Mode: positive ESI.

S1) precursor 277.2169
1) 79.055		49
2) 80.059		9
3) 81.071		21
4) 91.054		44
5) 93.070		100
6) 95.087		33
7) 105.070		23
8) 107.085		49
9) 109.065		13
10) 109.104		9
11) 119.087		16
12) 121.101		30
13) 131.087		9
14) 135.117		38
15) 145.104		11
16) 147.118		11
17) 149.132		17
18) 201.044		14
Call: Ion formula C18H29O2+; adduct and structure open. Estimated probability 1.00. Retention time: 367 s.

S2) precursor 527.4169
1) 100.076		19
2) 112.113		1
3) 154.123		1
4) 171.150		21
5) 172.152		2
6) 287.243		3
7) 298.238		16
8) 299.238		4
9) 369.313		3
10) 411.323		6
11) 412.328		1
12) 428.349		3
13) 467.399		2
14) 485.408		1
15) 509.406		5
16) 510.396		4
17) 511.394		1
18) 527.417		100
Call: Likely formula C28H54N4O5 ([M+H]+, ion C28H55N4O5+). Class: Fatty Acyls. Estimated probability 0.96. Retention time: 261 s.

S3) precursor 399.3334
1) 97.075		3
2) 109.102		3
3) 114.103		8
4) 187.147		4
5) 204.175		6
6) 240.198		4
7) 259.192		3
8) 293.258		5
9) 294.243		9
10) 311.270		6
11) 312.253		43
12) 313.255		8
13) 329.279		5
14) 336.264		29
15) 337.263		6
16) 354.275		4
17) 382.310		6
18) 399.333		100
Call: Likely formula C21H42N4O3 ([M+H]+, ion C21H43N4O3+). Estimated probability 0.77. Retention time: 271 s.

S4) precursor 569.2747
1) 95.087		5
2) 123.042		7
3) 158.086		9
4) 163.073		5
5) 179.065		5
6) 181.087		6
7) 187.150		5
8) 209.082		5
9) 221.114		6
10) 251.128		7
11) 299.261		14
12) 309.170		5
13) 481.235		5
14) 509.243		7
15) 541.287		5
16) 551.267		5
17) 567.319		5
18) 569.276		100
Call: Best formula C26H33FN10O4 as [M+H]+; not identified further. Retention time: 361 s.

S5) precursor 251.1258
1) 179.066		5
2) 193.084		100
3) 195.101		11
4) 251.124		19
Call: Ion formula C12H20NaO4+; adduct and structure open. Estimated probability 0.93. Retention time: 612 s.

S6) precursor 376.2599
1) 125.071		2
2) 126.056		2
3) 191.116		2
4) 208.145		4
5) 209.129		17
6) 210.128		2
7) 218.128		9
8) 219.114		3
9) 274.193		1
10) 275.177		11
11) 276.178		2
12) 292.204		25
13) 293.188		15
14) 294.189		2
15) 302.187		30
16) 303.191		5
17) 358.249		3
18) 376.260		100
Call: Ion formula C21H34N3O3+; adduct and structure open. Class: Benzene and substituted derivatives. Estimated probability 0.94. Retention time: 330 s.

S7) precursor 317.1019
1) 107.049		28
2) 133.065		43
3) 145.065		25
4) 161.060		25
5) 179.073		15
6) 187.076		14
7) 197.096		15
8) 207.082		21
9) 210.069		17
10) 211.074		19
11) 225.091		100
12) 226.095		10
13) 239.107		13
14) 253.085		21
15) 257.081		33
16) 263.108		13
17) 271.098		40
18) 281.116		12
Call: Likely formula C17H16O6 ([M+H]+, ion C17H17O6+). Estimated probability 0.82. Retention time: 215 s.

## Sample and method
Organism: Rhinoceros unicornis
MS platform: maXis
Preparation in this study: Fecal samples extracted with standard methanol extraction; Bruker maXis Impact QTOF, C18 reversed-phase UHPLC, positive polarity LC-MS/MS.
Study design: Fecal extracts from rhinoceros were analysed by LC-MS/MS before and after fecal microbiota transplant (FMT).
Method: maXis C18 UHPLC positive
Material: feces
Extract: methanol
Dataset: SD Zoo - Rhino FMT - Maxis
Accession: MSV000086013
